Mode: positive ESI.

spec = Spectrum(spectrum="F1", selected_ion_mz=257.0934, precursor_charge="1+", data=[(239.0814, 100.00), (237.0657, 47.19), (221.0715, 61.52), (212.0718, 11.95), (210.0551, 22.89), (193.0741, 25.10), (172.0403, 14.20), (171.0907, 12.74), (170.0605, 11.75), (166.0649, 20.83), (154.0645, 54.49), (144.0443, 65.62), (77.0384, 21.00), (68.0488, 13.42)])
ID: Ion C14H13N2O3+, likely [M+H]+ of C14H12N2O3; structure open. Estimated probability 0.96. It comes off at 2.4 min.
Chance of each structure for C14H12N2O3 [M+H]+: O=C1c2c([nH]c3ccccc3c2=O)C2(O)CCCN12 24% | not listed 76%
Annotated peaks: 68.0488: C4H6N+ | 77.0384: C6H5+ | 144.0443: C9H6NO+ | 154.0645: C11H8N+ | 166.0649: C12H8N+ | 170.0605: C11H8NO+ | 171.0907: C11H11N2+ | 193.0741: C10H11NO3+• | 210.0551: C13H8NO2+ | 221.0715: C14H9N2O+ | 239.0814: C14H11N2O2+

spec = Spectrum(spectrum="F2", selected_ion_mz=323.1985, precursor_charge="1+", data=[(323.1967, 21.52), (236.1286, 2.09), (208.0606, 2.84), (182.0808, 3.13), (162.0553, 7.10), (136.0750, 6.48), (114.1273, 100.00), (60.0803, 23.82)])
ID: Composition C17H27N2O4+; not identified further. Likely class: Carboxylic acids and derivatives. Estimated probability 0.99. It comes off at 2.2 min.
Annotated peaks: 60.0803: C3H10N+ | 114.1273: C7H16N+ | 136.0750: C8H10NO+ | 162.0553: C9H8NO2+ | 323.1967: precursor

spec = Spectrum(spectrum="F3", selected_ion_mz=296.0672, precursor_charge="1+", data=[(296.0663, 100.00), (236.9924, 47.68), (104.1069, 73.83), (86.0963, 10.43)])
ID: C8H20NO6P, seen as [M+K]+; assigned to Glycero-3-phosphocholine, C[N+](C)(C)CCOP(=O)([O-])OCC(O)CO. Likely class: Glycerophospholipids. Estimated probability 0.95. It comes off at 1.0 min.
Chance of each structure for C8H20NO6P [M+K]+: Glycero-3-phosphocholine, C[N+](C)(C)CCOP(=O)([O-])OCC(O)CO 95% | not listed 5%
Annotated peaks: 86.0963: C5H12N+ | 104.1069: C5H14NO+ choline | 236.9924: C5H11KO6P+ from *CCOP(=O)([O-])OCC(O)CO | 296.0663: precursor

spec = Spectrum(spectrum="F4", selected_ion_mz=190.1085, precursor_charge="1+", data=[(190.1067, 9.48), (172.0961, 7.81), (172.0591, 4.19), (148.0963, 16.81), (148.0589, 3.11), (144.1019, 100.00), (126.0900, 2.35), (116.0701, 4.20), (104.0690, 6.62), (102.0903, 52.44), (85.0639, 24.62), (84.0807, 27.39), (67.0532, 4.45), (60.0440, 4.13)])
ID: Composition C8H16NO4+; not identified further. Estimated probability 1.00. It comes off at 1.4 min.
Annotated peaks: 60.0440: C2H6NO+ | 67.0532: C5H7+ | 84.0807: C5H10N+ | 85.0639: C5H9O+ | 102.0903: C5H12NO+ | 116.0701: C5H10NO2+ | 144.1019: C7H14NO2+ | 148.0963: C6H14NO3+ | 172.0961: C8H14NO3+ | 190.1067: precursor

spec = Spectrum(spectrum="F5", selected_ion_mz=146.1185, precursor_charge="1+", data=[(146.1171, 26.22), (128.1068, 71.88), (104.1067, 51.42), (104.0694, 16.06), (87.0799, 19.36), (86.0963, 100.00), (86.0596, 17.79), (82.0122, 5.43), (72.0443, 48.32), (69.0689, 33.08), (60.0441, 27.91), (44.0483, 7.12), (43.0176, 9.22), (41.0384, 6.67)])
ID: Composition C7H16NO2+; not identified further. Estimated probability 0.99. It comes off at 1.6 min.
Annotated peaks: 41.0384: C3H5+ | 43.0176: C2H3O+ | 44.0483: C2H6N+ | 60.0441: C2H6NO+ | 69.0689: C5H9+ | 72.0443: C3H6NO+ | 86.0596: C4H8NO+ | 86.0963: C5H12N+ | 87.0799: C5H11O+ | 104.0694: C4H10NO2+ | 104.1067: C5H14NO+ | 128.1068: C7H14NO+ | 146.1171: precursor

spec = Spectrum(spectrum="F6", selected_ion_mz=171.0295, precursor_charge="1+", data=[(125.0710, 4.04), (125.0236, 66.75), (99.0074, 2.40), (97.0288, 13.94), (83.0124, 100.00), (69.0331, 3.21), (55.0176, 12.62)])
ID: Composition C7H7O5+; not identified further. Estimated probability 1.00. It comes off at 1.5 min.
Annotated peaks: 55.0176: C3H3O+ | 83.0124: C4H3O2+ | 97.0288: C5H5O2+ | 125.0236: C6H5O3+

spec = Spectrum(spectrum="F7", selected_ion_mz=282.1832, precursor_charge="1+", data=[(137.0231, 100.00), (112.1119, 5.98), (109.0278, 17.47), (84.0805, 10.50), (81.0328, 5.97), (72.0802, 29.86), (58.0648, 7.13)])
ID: Ion C14H24N3O3+, likely [M+H]+ of C14H23N3O3; structure open. Likely class: Benzene and substituted derivatives. Estimated probability 0.99. It comes off at 1.0 min.
Chance of each structure for C14H23N3O3 [M+H]+: N-[3-(4-aminobutylamino)propyl]-2,3-dihydroxybenzamide, NCCCCNCCCNC(=O)c1cccc(O)c1O 9% | N-[3-(4-aminobutylamino)propyl]-3,4-dihydroxybenzamide, NCCCCNCCCNC(=O)c1ccc(O)c(O)c1 9% | NCCCCNCCCNC(=O)c1cc(O)ccc1O (in silico) 6% | NCCCNCCCCNC(=O)c1cc(O)ccc1O (in silico) 3% | not listed 73%
Annotated peaks: 58.0648: C3H8N+ | 72.0802: C4H10N+ | 81.0328: C5H5O+ | 84.0805: C5H10N+ | 109.0278: C6H5O2+ | 112.1119: C7H14N+ | 137.0231: C7H5O3+

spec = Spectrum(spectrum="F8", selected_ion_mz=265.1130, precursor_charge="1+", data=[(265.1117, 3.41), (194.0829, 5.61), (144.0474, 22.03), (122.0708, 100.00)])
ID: Composition C12H17N4OS+; not identified further. Likely class: Diazines. Estimated probability 1.00. It comes off at 1.0 min.
Annotated peaks: 122.0708: C6H8N3+ | 144.0474: C6H10NOS+ | 265.1117: precursor

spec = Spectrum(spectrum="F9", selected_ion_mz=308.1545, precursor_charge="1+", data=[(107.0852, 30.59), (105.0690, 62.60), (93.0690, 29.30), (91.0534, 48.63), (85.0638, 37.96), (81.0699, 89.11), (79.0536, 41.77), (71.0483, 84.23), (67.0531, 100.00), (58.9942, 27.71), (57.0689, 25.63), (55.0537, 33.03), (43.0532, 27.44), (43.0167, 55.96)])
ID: Ion C13H26NO5S+, likely [M+H]+ of C13H25NO5S; structure open. Likely class: Carboxylic acids and derivatives. Estimated probability 0.97. It comes off at 2.5 min.
Annotated peaks: 43.0167: C2H3O+ | 43.0532: C3H7+ | 55.0537: C4H7+ | 57.0689: C4H9+ | 58.9942: C2H3S+ | 67.0531: C5H7+ | 71.0483: C4H7O+ | 79.0536: C6H7+ | 81.0699: C6H9+ | 85.0638: C5H9O+ | 91.0534: C7H7+ | 93.0690: C7H9+ | 105.0690: C8H9+ | 107.0852: C8H11+

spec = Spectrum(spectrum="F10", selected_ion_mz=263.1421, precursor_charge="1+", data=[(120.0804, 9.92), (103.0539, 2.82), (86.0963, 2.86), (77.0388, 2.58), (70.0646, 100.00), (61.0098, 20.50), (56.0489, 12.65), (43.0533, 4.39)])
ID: Ion C11H23N2O3S+, likely [M+H]+ of C11H22N2O3S; structure open. Likely class: Carboxylic acids and derivatives. Estimated probability 0.95. It comes off at 2.3 min.
Chance of each structure for C11H22N2O3S [M+H]+: methionylisoleucine, CCC(C)C(NC(=O)C(N)CCSC)C(=O)O 42% | not listed 58%
Annotated peaks: 43.0533: C3H7+ | 56.0489: C3H6N+ | 61.0098: C2H5S+ | 70.0646: C4H8N+ | 120.0804: C8H10N+

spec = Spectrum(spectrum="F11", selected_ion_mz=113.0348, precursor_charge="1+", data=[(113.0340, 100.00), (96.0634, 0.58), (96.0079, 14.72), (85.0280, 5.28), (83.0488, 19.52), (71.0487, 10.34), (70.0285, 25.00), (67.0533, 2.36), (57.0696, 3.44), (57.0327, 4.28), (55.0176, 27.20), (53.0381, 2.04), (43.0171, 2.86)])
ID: Ion C4H5N2O2+, likely [M+H]+ of C4H4N2O2; structure open. Estimated probability 0.94. It comes off at 1.3 min.
Chance of each structure for C4H4N2O2 [M+H]+: Uracil, O=c1cc[nH]c(=O)[nH]1 19% | not listed 81%
Annotated peaks: 43.0171: C2H3O+ | 55.0176: C3H3O+ | 57.0327: C3H5O+ | 70.0285: C3H4NO+ | 96.0079: C4H2NO2+ | 113.0340: precursor

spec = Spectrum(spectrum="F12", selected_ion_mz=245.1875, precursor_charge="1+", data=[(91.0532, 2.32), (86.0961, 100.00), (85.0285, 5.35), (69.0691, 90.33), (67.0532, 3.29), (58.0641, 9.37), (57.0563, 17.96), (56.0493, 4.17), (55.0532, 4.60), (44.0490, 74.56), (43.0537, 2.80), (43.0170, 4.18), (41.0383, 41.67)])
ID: Ion C12H25N2O3+, likely [M+H]+ of C12H24N2O3; structure open. Likely class: Carboxylic acids and derivatives. Estimated probability 0.99. It comes off at 2.4 min.
Annotated peaks: 41.0383: C3H5+ | 43.0170: C2H3O+ | 44.0490: C2H6N+ | 55.0532: C4H7+ | 56.0493: C3H6N+ | 58.0641: C3H8N+ | 69.0691: C5H9+ | 85.0285: C4H5O2+ | 86.0961: C5H12N+

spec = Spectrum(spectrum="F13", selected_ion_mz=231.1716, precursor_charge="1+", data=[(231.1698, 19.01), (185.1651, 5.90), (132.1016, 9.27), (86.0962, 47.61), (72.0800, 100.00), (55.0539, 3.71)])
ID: [M+H]+, C11H22N2O3, CCC(C)C(NC(=O)C(N)C(C)C)C(=O)O, ValylIsoleucine [level 2] Regioisomers cannot be ruled out by MS2. Class: Organic acids and derivatives > Carboxylic acids and derivatives. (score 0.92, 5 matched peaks). It comes off at 1.8 min.
Annotated peaks: 55.0539: C4H7+ | 72.0800: C4H10N+ | 86.0962: C5H12N+ | 132.1016: C6H14NO2+ | 185.1651: C10H21N2O+ | 231.1698: precursor

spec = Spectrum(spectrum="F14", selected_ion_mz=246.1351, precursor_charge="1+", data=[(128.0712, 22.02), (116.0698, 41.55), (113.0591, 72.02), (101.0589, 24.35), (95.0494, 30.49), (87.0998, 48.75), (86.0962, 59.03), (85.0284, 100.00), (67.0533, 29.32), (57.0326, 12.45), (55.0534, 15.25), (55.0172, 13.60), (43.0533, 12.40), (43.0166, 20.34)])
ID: Lipid: CAR 4:1;O (C11H19NO5, [M+H]+). It comes off at 2.5 min.
Annotated peaks: 43.0166: C2H3O+ | 43.0533: C3H7+ | 55.0172: C3H3O+ | 55.0534: C4H7+ | 57.0326: C3H5O+ | 67.0533: C5H7+ | 85.0284: C4H5O2+ | 86.0962: C5H12N+ | 95.0494: C6H7O+ | 101.0589: C5H9O2+ | 113.0591: C6H9O2+ | 116.0698: C5H10NO2+ | 128.0712: C6H10NO2+

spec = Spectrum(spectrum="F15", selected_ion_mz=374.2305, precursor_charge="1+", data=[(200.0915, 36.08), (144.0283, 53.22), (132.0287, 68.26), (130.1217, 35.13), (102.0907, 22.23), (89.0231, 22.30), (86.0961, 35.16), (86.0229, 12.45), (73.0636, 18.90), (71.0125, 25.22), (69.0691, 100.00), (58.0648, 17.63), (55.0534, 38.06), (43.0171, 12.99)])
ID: Ion C17H32N3O6+, likely [M+H]+ of C17H31N3O6; structure open. Likely class: Carboxylic acids and derivatives. Estimated probability 0.95. It comes off at 2.1 min.
Annotated peaks: 43.0171: C2H3O+ | 55.0534: C4H7+ | 58.0648: C3H8N+ | 69.0691: C5H9+ | 71.0125: C3H3O2+ | 73.0636: C4H9O+ | 86.0229: C3H4NO2+ | 86.0961: C5H12N+ | 89.0231: C3H5O3+ | 102.0907: C5H12NO+ | 130.1217: C7H16NO+ | 132.0287: C4H6NO4+ | 144.0283: C5H6NO4+ | 200.0915: C9H14NO4+

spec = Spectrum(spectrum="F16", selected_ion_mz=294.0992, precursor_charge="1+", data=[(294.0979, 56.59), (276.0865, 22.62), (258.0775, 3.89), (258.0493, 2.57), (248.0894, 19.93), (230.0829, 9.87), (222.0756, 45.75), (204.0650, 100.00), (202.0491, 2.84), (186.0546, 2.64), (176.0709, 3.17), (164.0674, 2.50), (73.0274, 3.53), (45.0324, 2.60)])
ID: Composition C14H16NO6+; not identified further. Estimated probability 0.98. It comes off at 2.6 min.
Annotated peaks: 204.0650: C11H10NO3+ | 222.0756: C11H12NO4+ | 248.0894: C13H14NO4+ | 276.0865: C14H14NO5+ | 294.0979: precursor

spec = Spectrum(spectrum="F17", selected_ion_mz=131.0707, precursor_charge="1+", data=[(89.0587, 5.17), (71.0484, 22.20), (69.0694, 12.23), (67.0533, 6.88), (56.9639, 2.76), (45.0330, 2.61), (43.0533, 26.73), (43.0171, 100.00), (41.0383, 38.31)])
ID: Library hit: Mevalolactone; C6H10O3; [M+H]+; CC1(O)CCOC(=O)C1. Compound class: Organoheterocyclic compounds > Lactones. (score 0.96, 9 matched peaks). It comes off at 1.5 min.
Annotated peaks: 41.0383: C3H5+ | 43.0171: C2H3O+ | 43.0533: C3H7+ | 67.0533: C5H7+ | 69.0694: C5H9+ | 71.0484: C4H7O+ | 89.0587: C4H9O2+

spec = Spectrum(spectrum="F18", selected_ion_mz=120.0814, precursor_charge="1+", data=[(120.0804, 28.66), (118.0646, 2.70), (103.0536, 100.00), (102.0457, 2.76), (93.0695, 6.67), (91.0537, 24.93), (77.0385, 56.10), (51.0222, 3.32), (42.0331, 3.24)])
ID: Composition C8H10N+; not identified further. Estimated probability 1.00. It comes off at 1.5 min.
Annotated peaks: 77.0385: C6H5+ | 91.0537: C7H7+ | 93.0695: C7H9+ | 103.0536: C8H7+ | 120.0804: precursor

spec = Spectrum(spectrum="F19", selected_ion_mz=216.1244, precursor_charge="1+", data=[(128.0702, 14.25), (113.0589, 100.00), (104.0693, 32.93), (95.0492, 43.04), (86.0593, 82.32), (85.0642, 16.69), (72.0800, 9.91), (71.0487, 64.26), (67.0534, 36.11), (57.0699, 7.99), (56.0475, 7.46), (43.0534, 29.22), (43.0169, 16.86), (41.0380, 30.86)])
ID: Ion C10H18NO4+, likely [M+H]+ of C10H17NO4; structure open. Likely class: Carboxylic acids and derivatives. Estimated probability 0.90. It comes off at 2.4 min.
Chance of each structure for C10H17NO4 [M+H]+: Fuscoatramide, CC(=CC(=O)NCCCC(=O)O)CCO 22% | CC(=O)CCCC(=O)NCCCC(=O)O (in silico) 5% | not listed 73%
Annotated peaks: 41.0380: C3H5+ | 43.0169: C2H3O+ | 43.0534: C3H7+ | 57.0699: C4H9+ | 67.0534: C5H7+ | 71.0487: C4H7O+ | 72.0800: C4H10N+ | 85.0642: C5H9O+ | 86.0593: C4H8NO+ | 95.0492: C6H7O+ | 104.0693: C4H10NO2+ | 113.0589: C6H9O2+ | 128.0702: C6H10NO2+

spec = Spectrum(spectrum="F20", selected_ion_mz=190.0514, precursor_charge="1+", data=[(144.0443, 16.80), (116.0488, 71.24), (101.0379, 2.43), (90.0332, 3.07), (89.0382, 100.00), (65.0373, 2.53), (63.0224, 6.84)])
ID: [M+H]+ of Kynurenic acid (C10H7NO3); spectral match. O=C(O)c1cc(=O)c2ccccc2[nH]1. Belongs to Organoheterocyclic compounds / Quinolines and derivatives. It comes off at 2.2 min.
Annotated peaks: 63.0224: C5H3+ | 65.0373: C5H5+ | 89.0382: C7H5+ | 90.0332: C6H4N+ | 101.0379: C8H5+ | 116.0488: C8H6N+ | 144.0443: C9H6NO+

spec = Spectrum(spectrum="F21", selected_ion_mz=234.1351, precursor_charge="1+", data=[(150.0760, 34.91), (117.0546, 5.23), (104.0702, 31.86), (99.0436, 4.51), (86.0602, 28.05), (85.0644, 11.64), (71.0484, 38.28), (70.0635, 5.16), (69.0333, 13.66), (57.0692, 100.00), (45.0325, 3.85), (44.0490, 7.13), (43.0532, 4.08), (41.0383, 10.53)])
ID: Ion C10H20NO5+, likely [M+H]+ of C10H19NO5; structure open. Estimated probability 0.94. It comes off at 2.6 min.
Annotated peaks: 41.0383: C3H5+ | 43.0532: C3H7+ | 44.0490: C2H6N+ | 57.0692: C4H9+ | 69.0333: C4H5O+ | 71.0484: C4H7O+ | 85.0644: C5H9O+ | 86.0602: C4H8NO+ | 99.0436: C5H7O2+ | 104.0702: C4H10NO2+ | 117.0546: C5H9O3+ | 150.0760: C5H12NO4+

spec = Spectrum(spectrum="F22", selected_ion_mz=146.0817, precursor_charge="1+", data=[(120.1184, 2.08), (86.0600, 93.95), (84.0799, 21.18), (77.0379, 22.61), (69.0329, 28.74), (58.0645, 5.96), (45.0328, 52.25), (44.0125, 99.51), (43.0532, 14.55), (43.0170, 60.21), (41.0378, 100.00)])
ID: Ion C6H12NO3+, likely [M+H]+ of C6H11NO3; structure open. Estimated probability 0.94. It comes off at 1.4 min.
Chance of each structure for C6H11NO3 [M+H]+: 4-acetamidobutanoate, CC(=O)NCCCC(=O)O 21% | not listed 79%
Annotated peaks: 41.0378: C3H5+ | 43.0170: C2H3O+ | 43.0532: C3H7+ | 44.0125: CH2NO+ | 45.0328: C2H5O+ | 58.0645: C3H8N+ | 69.0329: C4H5O+ | 84.0799: C5H10N+ | 86.0600: C4H8NO+

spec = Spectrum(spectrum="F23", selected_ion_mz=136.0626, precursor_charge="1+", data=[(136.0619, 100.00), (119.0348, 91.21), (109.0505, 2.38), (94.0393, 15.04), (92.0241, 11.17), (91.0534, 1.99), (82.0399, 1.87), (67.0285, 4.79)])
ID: Adenine, C5H5N5, [M+H]+, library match (level 2). SMILES Nc1ncnc2[nH]cnc12. Compound class: Imidazopyrimidines. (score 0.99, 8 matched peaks). It comes off at 1.1 min.
Annotated peaks: 67.0285: C3H3N2+ | 82.0399: C3H4N3+ | 92.0241: C4H2N3+ | 94.0393: C4H4N3+ | 109.0505: C4H5N4+ | 119.0348: C5H3N4+ | 136.0619: precursor

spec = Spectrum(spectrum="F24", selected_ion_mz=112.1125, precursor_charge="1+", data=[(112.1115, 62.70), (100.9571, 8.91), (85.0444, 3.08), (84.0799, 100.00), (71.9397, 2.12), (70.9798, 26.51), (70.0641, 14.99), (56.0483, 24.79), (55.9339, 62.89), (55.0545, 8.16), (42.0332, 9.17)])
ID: Composition C7H14N+; not identified further. May be an in-source fragment. Estimated probability 0.90. It comes off at 0.9 min.
Annotated peaks: 42.0332: C2H4N+ | 55.0545: C4H7+ | 56.0483: C3H6N+ | 70.0641: C4H8N+ | 84.0799: C5H10N+ | 112.1115: precursor

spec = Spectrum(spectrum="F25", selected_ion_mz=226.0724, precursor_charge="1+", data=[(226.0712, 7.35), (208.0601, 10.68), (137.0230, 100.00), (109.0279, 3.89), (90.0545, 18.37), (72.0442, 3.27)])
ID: Ion C10H12NO5+, likely [M+H]+ of C10H11NO5; structure open. Estimated probability 0.90. It comes off at 1.7 min.
Chance of each structure for C10H11NO5 [M+H]+: Peniginseng B, O=C(O)CCNC(=O)c1ccc(O)c(O)c1 13% | not listed 87%
Annotated peaks: 90.0545: C3H8NO2+ | 137.0230: C7H5O3+ | 208.0601: C10H10NO4+ | 226.0712: precursor

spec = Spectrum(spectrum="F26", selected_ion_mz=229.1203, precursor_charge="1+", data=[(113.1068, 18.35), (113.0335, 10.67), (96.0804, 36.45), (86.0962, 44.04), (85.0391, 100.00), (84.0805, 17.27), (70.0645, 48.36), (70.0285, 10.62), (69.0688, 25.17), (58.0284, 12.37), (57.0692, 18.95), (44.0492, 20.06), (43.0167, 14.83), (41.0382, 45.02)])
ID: Ion C10H17N2O4+, likely [M+H]+ of C10H16N2O4; structure open. Likely class: Carboxylic acids and derivatives. Estimated probability 0.96. It comes off at 2.1 min.
Chance of each structure for C10H16N2O4 [M+H]+: CC(C)CC1NC(=O)C(CC(=O)O)NC1=O 14% | not listed 86%
Annotated peaks: 41.0382: C3H5+ | 43.0167: C2H3O+ | 44.0492: C2H6N+ | 57.0692: C4H9+ | 58.0284: C2H4NO+ | 69.0688: C5H9+ | 70.0285: C3H4NO+ | 70.0645: C4H8N+ | 84.0805: C5H10N+ | 85.0391: C3H5N2O+ | 86.0962: C5H12N+ | 96.0804: C6H10N+ | 113.0335: C4H5N2O2+ | 113.1068: C6H13N2+

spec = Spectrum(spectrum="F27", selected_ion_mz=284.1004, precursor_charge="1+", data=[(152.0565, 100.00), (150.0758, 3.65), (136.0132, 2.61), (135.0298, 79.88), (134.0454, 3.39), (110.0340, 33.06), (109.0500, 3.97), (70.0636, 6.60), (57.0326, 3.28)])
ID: Ion C10H14N5O5+, likely [M+H]+ of C10H13N5O5; structure open. Likely class: Purine nucleosides. Estimated probability 0.94. It comes off at 1.3 min.
Chance of each structure for C10H13N5O5 [M+H]+: Guanosine, Nc1nc2c(ncn2C2OC(CO)C(O)C2O)c(=O)[nH]1 41% | not listed 59%
Annotated peaks: 110.0340: C4H4N3O+ | 135.0298: C5H3N4O+ | 152.0565: C5H6N5O+

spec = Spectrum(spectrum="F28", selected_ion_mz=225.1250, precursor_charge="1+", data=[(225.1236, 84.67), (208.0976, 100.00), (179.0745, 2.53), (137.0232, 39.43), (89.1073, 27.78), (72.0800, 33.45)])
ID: Ion C11H17N2O3+, likely [M+H]+ of C11H16N2O3; structure open. Likely class: Benzene and substituted derivatives. Estimated probability 0.98. It comes off at 1.3 min.
Chance of each structure for C11H16N2O3 [M+H]+: N-(4-aminobutyl)-2,5-dihydroxybenzamide, NCCCCNC(=O)c1cc(O)ccc1O 25% | N-(4-aminobutyl)-2,4-dihydroxybenzamide, NCCCCNC(=O)c1ccc(O)cc1O (in silico) 5% | Aminochelin, NCCCCNC(=O)c1cccc(O)c1O 4% | not listed 66%
Annotated peaks: 72.0800: C4H10N+ | 89.1073: C4H13N2+ | 137.0232: C7H5O3+ | 208.0976: C11H14NO3+ | 225.1236: precursor

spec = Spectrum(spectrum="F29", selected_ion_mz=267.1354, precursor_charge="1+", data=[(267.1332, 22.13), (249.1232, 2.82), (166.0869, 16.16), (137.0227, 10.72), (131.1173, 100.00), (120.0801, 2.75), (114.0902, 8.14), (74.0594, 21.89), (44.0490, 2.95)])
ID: Ion C13H19N2O4+, likely [M+H]+ of C13H18N2O4; structure open. Likely class: Benzene and substituted derivatives. Estimated probability 0.99. It comes off at 2.1 min.
Chance of each structure for C13H18N2O4 [M+H]+: CC(=O)NCCCCNC(=O)c1cccc(O)c1O (in silico) 15% | CC(=O)NCCCCNC(=O)c1ccc(O)cc1O (in silico) 3% | not listed 82%
Annotated peaks: 74.0594: C3H8NO+ | 114.0902: C6H12NO+ | 131.1173: C6H15N2O+ | 137.0227: C7H5O3+ | 166.0869: C9H12NO2+ | 267.1332: precursor

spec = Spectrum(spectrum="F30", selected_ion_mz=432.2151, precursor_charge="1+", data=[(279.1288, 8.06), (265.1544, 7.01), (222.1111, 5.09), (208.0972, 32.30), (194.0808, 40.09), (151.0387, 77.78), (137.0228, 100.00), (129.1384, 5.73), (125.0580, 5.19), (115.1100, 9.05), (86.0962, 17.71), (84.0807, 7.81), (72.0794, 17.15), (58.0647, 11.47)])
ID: Ion C22H30N3O6+, likely [M+H]+ of C22H29N3O6; structure open. Likely class: Benzene and substituted derivatives. Estimated probability 0.93. It comes off at 2.3 min.
Chance of each structure for C22H29N3O6 [M+H]+: COc1ccc(O)c(C(=O)NCCCNCCCCNC(=O)c2cc(O)ccc2O)c1 (in silico) 5% | COc1cccc(C(=O)NCCCCNCCCNC(=O)c2cccc(O)c2O)c1O (in silico) 4% | COc1cccc(C(=O)NCCCNCCCCNC(=O)c2cccc(O)c2O)c1O (in silico) 3% | not listed 88%
Annotated peaks: 58.0647: C3H8N+ | 84.0807: C5H10N+ | 86.0962: C5H12N+ | 129.1384: C7H17N2+ | 137.0228: C7H5O3+ | 151.0387: C8H7O3+ | 194.0808: C10H12NO3+ | 208.0972: C11H14NO3+ | 222.1111: C12H16NO3+ | 265.1544: C14H21N2O3+

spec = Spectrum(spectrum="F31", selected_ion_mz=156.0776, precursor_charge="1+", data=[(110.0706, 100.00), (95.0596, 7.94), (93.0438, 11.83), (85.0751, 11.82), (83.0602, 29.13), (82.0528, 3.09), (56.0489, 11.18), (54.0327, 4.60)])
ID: C6H9N3O2, seen as [M+H]+. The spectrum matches histidine, NC(Cc1c[nH]cn1)C(=O)O (MSI level 2). Compound class: Organic acids and derivatives > Carboxylic acids and derivatives. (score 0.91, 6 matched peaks). It comes off at 1.0 min.
Annotated peaks: 54.0327: C3H4N+ | 56.0489: C3H6N+ | 83.0602: C4H7N2+ from *Cc1c[nH]cn1 | 93.0438: C5H5N2+ | 95.0596: C5H7N2+ | 110.0706: C5H8N3+ histidine immonium

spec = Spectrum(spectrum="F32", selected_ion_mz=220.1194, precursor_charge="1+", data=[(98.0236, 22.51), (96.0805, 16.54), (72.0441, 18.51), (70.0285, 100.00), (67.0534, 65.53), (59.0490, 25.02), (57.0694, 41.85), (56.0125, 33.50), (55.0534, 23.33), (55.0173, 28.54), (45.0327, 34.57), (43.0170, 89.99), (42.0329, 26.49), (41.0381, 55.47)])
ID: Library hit: pantothenic acid; C9H17NO5; [M+H]+; CC(C)(CO)C(O)C(=O)NCCC(=O)O. (Organooxygen compounds). It comes off at 1.5 min.
Annotated peaks: 41.0381: C3H5+ | 42.0329: C2H4N+ | 43.0170: C2H3O+ | 45.0327: C2H5O+ | 55.0173: C3H3O+ | 55.0534: C4H7+ | 56.0125: C2H2NO+ | 57.0694: C4H9+ | 59.0490: C3H7O+ | 67.0534: C5H7+ | 70.0285: C3H4NO+ | 72.0441: C3H6NO+ | 96.0805: C6H10N+ | 98.0236: C4H4NO2+

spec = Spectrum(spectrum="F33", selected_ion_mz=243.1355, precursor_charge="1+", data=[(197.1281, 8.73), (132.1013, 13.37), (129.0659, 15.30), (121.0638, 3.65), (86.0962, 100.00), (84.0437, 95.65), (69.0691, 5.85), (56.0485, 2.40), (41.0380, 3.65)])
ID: Composition C11H19N2O4+; not identified further. Likely class: Carboxylic acids and derivatives. Estimated probability 1.00. It comes off at 2.5 min.
Annotated peaks: 69.0691: C5H9+ | 84.0437: C4H6NO+ | 86.0962: C5H12N+ | 129.0659: C5H9N2O2+ | 132.1013: C6H14NO2+ | 197.1281: C10H17N2O2+

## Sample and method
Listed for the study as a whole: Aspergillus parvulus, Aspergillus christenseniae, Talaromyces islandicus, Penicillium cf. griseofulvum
Mass spectrometer: 6545 Q-TOF LC/MS
Project: Production of fungal quinones - problems and prospects MS data
